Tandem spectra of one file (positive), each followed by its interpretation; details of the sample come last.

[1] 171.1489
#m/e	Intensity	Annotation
55.0555	53	C4H7+
72.0458	559	C3H6NO+ (C6H13N lost)
83.0870	157	C6H11+ (C3H8N2O lost)
88.9541	128
89.0715	699	C3H9N2O+ (C6H10 lost)
97.0092	49
128.0210	77
148.0203	68
148.9771	78
171.1492	999	precursor
Annotation: Ion C9H19N2O+, likely [M+H]+ of C9H18N2O; structure open. Eluted at 6.2 min.
Chance of each structure for C9H18N2O [M+H]+: 3-Cyclohexyl-1,1-dimethylurea, CN(C)C(=O)NC1CCCCC1 50%; none of these 50%

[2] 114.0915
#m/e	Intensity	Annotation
55.0555	27	C4H7+ (C2H5NO lost)
69.0460	83
69.0708	32	C5H9+ (CH3NO lost)
70.0659	201	C4H8N+ (C2H4O lost)
71.0298	350
72.0815	402	C4H10N+ (C2H2O lost)
74.0971	611
79.0555	74	C6H7+ (H2O + NH3 lost)
80.0356	92
96.0814	242	C6H10N+ (H2O lost)
98.0976	33
114.0916	999	precursor
Annotation: Ion C6H12NO+, likely [M+H]+ of C6H11NO; structure open. Eluted at 6.3 min.
Chance of each structure for C6H11NO [M+H]+: Caprolactam, OC1=NCCCCC1 39%; azepan-4-one, O=C1CCCNCC1 3%; 2-Acetylpyrrolidine, CC(=O)C1CCCN1 3%; none of these 55%

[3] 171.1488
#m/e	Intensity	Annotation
55.0551	75	C4H7+
72.0451	601	C3H6NO+ (C6H13N lost)
83.0862	178	C6H11+ (C3H8N2O lost)
88.9533	102
89.0715	763	C3H9N2O+ (C6H10 lost)
128.0210	55
130.0180	43
148.0201	40
148.9788	80
171.1491	999	precursor
Annotation: Ion C9H19N2O+, likely [M+H]+ of C9H18N2O; structure open. Eluted at 6.4 min.
Chance of each structure for C9H18N2O [M+H]+: 3-Cyclohexyl-1,1-dimethylurea, CN(C)C(=O)NC1CCCCC1 49%; none of these 51%

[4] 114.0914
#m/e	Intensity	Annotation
55.0554	34	C4H7+ (C2H5NO lost)
58.0663	30	C3H8N+ (C3H4O lost)
62.0248	30
69.0460	73
69.0711	70	C5H9+ (CH3NO lost)
70.0659	220	C4H8N+ (C2H4O lost)
71.0298	539
72.0292	102
72.0815	475	C4H10N+ (C2H2O lost)
74.0971	623
79.0553	41	C6H7+ (H2O + NH3 lost)
80.0351	168
83.0866	32
96.0811	230	C6H10N+ (H2O lost)
114.0916	999	precursor
Annotation: Ion C6H12NO+, likely [M+H]+ of C6H11NO; structure open. Eluted at 6.5 min.
Chance of each structure for C6H11NO [M+H]+: Caprolactam, OC1=NCCCCC1 39%; azepan-4-one, O=C1CCCNCC1 3%; 2-Acetylpyrrolidine, CC(=O)C1CCCN1 3%; none of these 55%

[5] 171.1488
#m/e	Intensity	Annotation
55.0555	68	C4H7+
72.0451	575	C3H6NO+ (C6H13N lost)
83.0862	151	C6H11+ (C3H8N2O lost)
88.9532	98
89.0715	688	C3H9N2O+ (C6H10 lost)
97.0089	50
109.1023	35	C8H13+ (CH6N2O lost)
128.0209	66
130.0180	39
148.0201	38
148.9772	83
171.1491	999	precursor
Annotation: Ion C9H19N2O+, likely [M+H]+ of C9H18N2O; structure open. Eluted at 6.6 min.
Chance of each structure for C9H18N2O [M+H]+: 3-Cyclohexyl-1,1-dimethylurea, CN(C)C(=O)NC1CCCCC1 49%; none of these 51%

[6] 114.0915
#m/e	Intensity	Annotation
55.0555	70	C4H7+ (C2H5NO lost)
69.0462	71
69.0711	37	C5H9+ (CH3NO lost)
70.0665	220	C4H8N+ (C2H4O lost)
71.0305	545
72.0292	111
72.0822	435	C4H10N+ (C2H2O lost)
74.0972	735
79.0555	36	C6H7+ (H2O + NH3 lost)
80.0351	180
96.0824	247	C6H10N+ (H2O lost)
98.0978	33
114.0917	999	precursor
Annotation: Ion C6H12NO+, likely [M+H]+ of C6H11NO; structure open. Eluted at 6.7 min.
Chance of each structure for C6H11NO [M+H]+: Caprolactam, OC1=NCCCCC1 39%; azepan-4-one, O=C1CCCNCC1 3%; 2-Acetylpyrrolidine, CC(=O)C1CCCN1 3%; none of these 55%

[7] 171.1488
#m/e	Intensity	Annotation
55.0552	80	C4H7+
72.0451	627	C3H6NO+ (C6H13N lost)
83.0861	154	C6H11+ (C3H8N2O lost)
88.9533	125
89.0715	685	C3H9N2O+ (C6H10 lost)
97.0089	49
128.0212	68
130.0176	31
148.0202	70
148.9788	72
171.1492	999	precursor
Annotation: Ion C9H19N2O+, likely [M+H]+ of C9H18N2O; structure open. Eluted at 6.8 min.
Chance of each structure for C9H18N2O [M+H]+: 3-Cyclohexyl-1,1-dimethylurea, CN(C)C(=O)NC1CCCCC1 50%; none of these 50%

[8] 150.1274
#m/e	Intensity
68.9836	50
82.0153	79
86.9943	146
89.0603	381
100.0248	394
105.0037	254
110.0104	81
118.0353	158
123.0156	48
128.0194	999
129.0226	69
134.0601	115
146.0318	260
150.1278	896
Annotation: No confident match or formula. Eluted at 6.8 min.

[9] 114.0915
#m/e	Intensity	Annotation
55.0554	55	C4H7+ (C2H5NO lost)
69.0462	75
70.0658	235	C4H8N+ (C2H4O lost)
71.0299	390
72.0815	425	C4H10N+ (C2H2O lost)
74.0972	691
79.0555	41	C6H7+ (H2O + NH3 lost)
80.0358	98
96.0813	295	C6H10N+ (H2O lost)
114.0916	999	precursor
Annotation: Ion C6H12NO+, likely [M+H]+ of C6H11NO; structure open. Eluted at 6.9 min.
Chance of each structure for C6H11NO [M+H]+: Caprolactam, OC1=NCCCCC1 39%; azepan-4-one, O=C1CCCNCC1 3%; 2-Acetylpyrrolidine, CC(=O)C1CCCN1 3%; none of these 55%

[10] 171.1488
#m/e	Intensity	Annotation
55.0555	71	C4H7+
72.0451	626	C3H6NO+ (C6H13N lost)
83.0862	169	C6H11+ (C3H8N2O lost)
88.9531	97
89.0715	725	C3H9N2O+ (C6H10 lost)
97.0089	51
128.0208	45
148.0202	59
148.9771	95
171.1491	999	precursor
Annotation: Ion C9H19N2O+, likely [M+H]+ of C9H18N2O; structure open. Eluted at 6.9 min.
Chance of each structure for C9H18N2O [M+H]+: 3-Cyclohexyl-1,1-dimethylurea, CN(C)C(=O)NC1CCCCC1 50%; none of these 50%

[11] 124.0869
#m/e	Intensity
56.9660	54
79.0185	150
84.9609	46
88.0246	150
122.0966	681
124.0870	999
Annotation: No confident match or formula. Eluted at 7.1 min.

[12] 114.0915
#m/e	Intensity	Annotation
55.0556	103	C4H7+ (C2H5NO lost)
69.0461	117
69.0711	40	C5H9+ (CH3NO lost)
70.0659	214	C4H8N+ (C2H4O lost)
71.0298	364
72.0292	104
72.0815	517	C4H10N+ (C2H2O lost)
74.0972	762
79.0555	78	C6H7+ (H2O + NH3 lost)
80.0358	127
96.0813	308	C6H10N+ (H2O lost)
114.0916	999	precursor
Annotation: Ion C6H12NO+, likely [M+H]+ of C6H11NO; structure open. Eluted at 7.1 min.
Chance of each structure for C6H11NO [M+H]+: Caprolactam, OC1=NCCCCC1 39%; azepan-4-one, O=C1CCCNCC1 3%; 2-Acetylpyrrolidine, CC(=O)C1CCCN1 3%; none of these 55%

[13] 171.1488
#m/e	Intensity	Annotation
55.0556	72	C4H7+
72.0452	544	C3H6NO+ (C6H13N lost)
83.0862	161	C6H11+ (C3H8N2O lost)
88.9532	116
89.0715	727	C3H9N2O+ (C6H10 lost)
97.0084	77
148.0203	72
148.9774	86
171.1493	999	precursor
Annotation: Ion C9H19N2O+, likely [M+H]+ of C9H18N2O; structure open. Eluted at 7.1 min.
Chance of each structure for C9H18N2O [M+H]+: 3-Cyclohexyl-1,1-dimethylurea, CN(C)C(=O)NC1CCCCC1 50%; none of these 50%

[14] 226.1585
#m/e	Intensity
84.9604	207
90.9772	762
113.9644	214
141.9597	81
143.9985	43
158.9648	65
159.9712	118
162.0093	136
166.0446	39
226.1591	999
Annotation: No confident match or formula. Eluted at 7.1 min.

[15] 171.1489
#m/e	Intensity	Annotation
55.0551	96	C4H7+
72.0451	562	C3H6NO+ (C6H13N lost)
83.0862	176	C6H11+ (C3H8N2O lost)
88.9533	110
89.0715	676	C3H9N2O+ (C6H10 lost)
97.0091	54
128.0207	73
130.0182	44
148.0201	60
148.9770	76
171.1492	999	precursor
Annotation: Ion C9H19N2O+, likely [M+H]+ of C9H18N2O; structure open. Eluted at 7.3 min.
Chance of each structure for C9H18N2O [M+H]+: 3-Cyclohexyl-1,1-dimethylurea, CN(C)C(=O)NC1CCCCC1 49%; none of these 51%

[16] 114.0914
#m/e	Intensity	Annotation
55.0553	46	C4H7+ (C2H5NO lost)
69.0461	98
69.0709	37	C5H9+ (CH3NO lost)
70.0659	255	C4H8N+ (C2H4O lost)
71.0297	386
72.0815	499	C4H10N+ (C2H2O lost)
74.0971	898
80.0357	100
96.0811	276	C6H10N+ (H2O lost)
112.0964	41
114.0915	999	precursor
Annotation: Ion C6H12NO+, likely [M+H]+ of C6H11NO; structure open. Eluted at 7.3 min.
Chance of each structure for C6H11NO [M+H]+: Caprolactam, OC1=NCCCCC1 39%; azepan-4-one, O=C1CCCNCC1 3%; 2-Acetylpyrrolidine, CC(=O)C1CCCN1 3%; none of these 55%

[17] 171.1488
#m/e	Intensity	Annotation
55.0551	82	C4H7+
72.0451	553	C3H6NO+ (C6H13N lost)
83.0862	170	C6H11+ (C3H8N2O lost)
88.9531	88
89.0715	732	C3H9N2O+ (C6H10 lost)
90.0753	41
97.0090	75
106.9645	42
120.0245	36
128.0200	37
148.0198	48
148.9771	85
171.1491	999	precursor
Annotation: Ion C9H19N2O+, likely [M+H]+ of C9H18N2O; structure open. Eluted at 7.5 min.
Chance of each structure for C9H18N2O [M+H]+: 3-Cyclohexyl-1,1-dimethylurea, CN(C)C(=O)NC1CCCCC1 49%; none of these 51%

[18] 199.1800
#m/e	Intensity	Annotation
72.0454	60	C3H6NO+
74.0972	999	C4H12N+
83.0866	100	C6H11+
90.9780	181
97.0090	57
100.0761	344	C5H10NO+ (C6H13N lost)
106.9926	243
125.0027	496
128.9524	176
135.9462	41
146.9623	93
158.0049	148
176.0150	50
199.1802	395	precursor
Annotation: Ion C11H23N2O+, likely [M+H]+ of C11H22N2O; structure open. Likely class: Organic carbonic acids and derivatives. Eluted at 7.6 min.
Chance of each structure for C11H22N2O [M+H]+: 3-cyclohexyl-1,1-diethylurea, CCN(CC)C(=O)NC1CCCCC1 36%; none of these 64%

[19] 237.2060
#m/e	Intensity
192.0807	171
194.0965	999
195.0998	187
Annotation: No annotation. Eluted at 7.6 min.

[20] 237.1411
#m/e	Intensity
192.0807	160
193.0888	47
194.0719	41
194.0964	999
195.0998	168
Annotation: Unassigned. Eluted at 7.6 min.

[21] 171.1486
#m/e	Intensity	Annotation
55.0554	47	C4H7+
72.0451	550	C3H6NO+ (C6H13N lost)
83.0862	164	C6H11+ (C3H8N2O lost)
88.9532	110
89.0715	611	C3H9N2O+ (C6H10 lost)
97.0091	59
128.0208	50
130.0188	49
148.0200	42
148.9791	66
171.1492	999	precursor
Annotation: Ion C9H19N2O+, likely [M+H]+ of C9H18N2O; structure open. Eluted at 7.6 min.
Chance of each structure for C9H18N2O [M+H]+: 3-Cyclohexyl-1,1-dimethylurea, CN(C)C(=O)NC1CCCCC1 49%; none of these 51%

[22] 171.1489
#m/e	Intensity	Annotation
55.0551	93	C4H7+
72.0451	615	C3H6NO+ (C6H13N lost)
83.0861	208	C6H11+ (C3H8N2O lost)
88.9533	114
89.0715	782	C3H9N2O+ (C6H10 lost)
97.0090	81
128.0204	48
148.9770	89
171.1491	999	precursor
Annotation: Ion C9H19N2O+, likely [M+H]+ of C9H18N2O; structure open. Eluted at 7.8 min.
Chance of each structure for C9H18N2O [M+H]+: 3-Cyclohexyl-1,1-dimethylurea, CN(C)C(=O)NC1CCCCC1 49%; none of these 51%

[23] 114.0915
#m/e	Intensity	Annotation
55.0556	89	C4H7+ (C2H5NO lost)
69.0461	103
69.0710	46	C5H9+ (CH3NO lost)
70.0659	276	C4H8N+ (C2H4O lost)
71.0298	567
72.0291	70
72.0815	512	C4H10N+ (C2H2O lost)
74.0971	767
79.0553	32	C6H7+ (H2O + NH3 lost)
80.0358	204
81.0342	39
96.0813	334	C6H10N+ (H2O lost)
98.0976	36
114.0916	999	precursor
Annotation: Ion C6H12NO+, likely [M+H]+ of C6H11NO; structure open. Eluted at 7.8 min.
Chance of each structure for C6H11NO [M+H]+: Caprolactam, OC1=NCCCCC1 39%; azepan-4-one, O=C1CCCNCC1 3%; 2-Acetylpyrrolidine, CC(=O)C1CCCN1 3%; none of these 55%

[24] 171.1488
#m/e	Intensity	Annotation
55.0555	65	C4H7+
72.0452	642	C3H6NO+ (C6H13N lost)
83.0862	215	C6H11+ (C3H8N2O lost)
88.9532	100
89.0715	758	C3H9N2O+ (C6H10 lost)
97.0090	62
148.0197	44
148.9774	103
171.1491	999	precursor
Annotation: Ion C9H19N2O+, likely [M+H]+ of C9H18N2O; structure open. Eluted at 8.0 min.
Chance of each structure for C9H18N2O [M+H]+: 3-Cyclohexyl-1,1-dimethylurea, CN(C)C(=O)NC1CCCCC1 50%; none of these 50%

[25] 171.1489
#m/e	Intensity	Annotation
55.0555	72	C4H7+
72.0451	640	C3H6NO+ (C6H13N lost)
83.0861	189	C6H11+ (C3H8N2O lost)
88.9531	92
89.0715	726	C3H9N2O+ (C6H10 lost)
97.0091	54
148.0201	57
148.9789	71
171.1491	999	precursor
Annotation: Ion C9H19N2O+, likely [M+H]+ of C9H18N2O; structure open. Eluted at 8.2 min.
Chance of each structure for C9H18N2O [M+H]+: 3-Cyclohexyl-1,1-dimethylurea, CN(C)C(=O)NC1CCCCC1 50%; none of these 50%

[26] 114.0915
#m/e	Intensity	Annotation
69.0461	89
69.0710	45	C5H9+ (CH3NO lost)
70.0659	328	C4H8N+ (C2H4O lost)
71.0299	473
72.0292	82
72.0816	454	C4H10N+ (C2H2O lost)
74.0972	999
80.0351	189
96.0813	319	C6H10N+ (H2O lost)
98.0977	41
114.0918	923	precursor
Annotation: Ion C6H12NO+, likely [M+H]+ of C6H11NO; structure open. Eluted at 8.2 min.
Chance of each structure for C6H11NO [M+H]+: Caprolactam, OC1=NCCCCC1 39%; azepan-4-one, O=C1CCCNCC1 3%; 2-Acetylpyrrolidine, CC(=O)C1CCCN1 3%; none of these 55%

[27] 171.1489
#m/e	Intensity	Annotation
55.0556	67	C4H7+
72.0452	650	C3H6NO+ (C6H13N lost)
83.0862	203	C6H11+ (C3H8N2O lost)
88.9532	120
89.0715	734	C3H9N2O+ (C6H10 lost)
97.0091	62
148.9787	72
171.1492	999	precursor
Annotation: Ion C9H19N2O+, likely [M+H]+ of C9H18N2O; structure open. Eluted at 8.3 min.
Chance of each structure for C9H18N2O [M+H]+: 3-Cyclohexyl-1,1-dimethylurea, CN(C)C(=O)NC1CCCCC1 49%; none of these 51%

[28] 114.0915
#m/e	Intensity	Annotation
55.0555	44	C4H7+ (C2H5NO lost)
69.0461	103
70.0658	296	C4H8N+ (C2H4O lost)
71.0298	704
72.0291	45
72.0815	586	C4H10N+ (C2H2O lost)
74.0971	999
79.0552	61	C6H7+ (H2O + NH3 lost)
80.0351	238
81.0345	40
96.0812	413	C6H10N+ (H2O lost)
114.0916	934	precursor
Annotation: Ion C6H12NO+, likely [M+H]+ of C6H11NO; structure open. Eluted at 8.5 min.
Chance of each structure for C6H11NO [M+H]+: Caprolactam, OC1=NCCCCC1 39%; azepan-4-one, O=C1CCCNCC1 3%; 2-Acetylpyrrolidine, CC(=O)C1CCCN1 3%; none of these 55%

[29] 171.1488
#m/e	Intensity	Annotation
55.0552	92	C4H7+
72.0452	586	C3H6NO+ (C6H13N lost)
83.0862	181	C6H11+ (C3H8N2O lost)
88.9533	87
89.0716	636	C3H9N2O+ (C6H10 lost)
90.0755	26
97.0090	57
128.0208	44
130.0092	26
148.0201	56
148.9791	64
171.1492	999	precursor
Annotation: Ion C9H19N2O+, likely [M+H]+ of C9H18N2O; structure open. Eluted at 8.5 min.
Chance of each structure for C9H18N2O [M+H]+: 3-Cyclohexyl-1,1-dimethylurea, CN(C)C(=O)NC1CCCCC1 50%; none of these 50%

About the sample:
Organism listed for the study: Law enforcement seizures, Powder
Preparation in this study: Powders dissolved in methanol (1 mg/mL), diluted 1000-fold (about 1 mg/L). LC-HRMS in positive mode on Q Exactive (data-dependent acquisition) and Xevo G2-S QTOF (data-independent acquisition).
Extract: methanol
Material: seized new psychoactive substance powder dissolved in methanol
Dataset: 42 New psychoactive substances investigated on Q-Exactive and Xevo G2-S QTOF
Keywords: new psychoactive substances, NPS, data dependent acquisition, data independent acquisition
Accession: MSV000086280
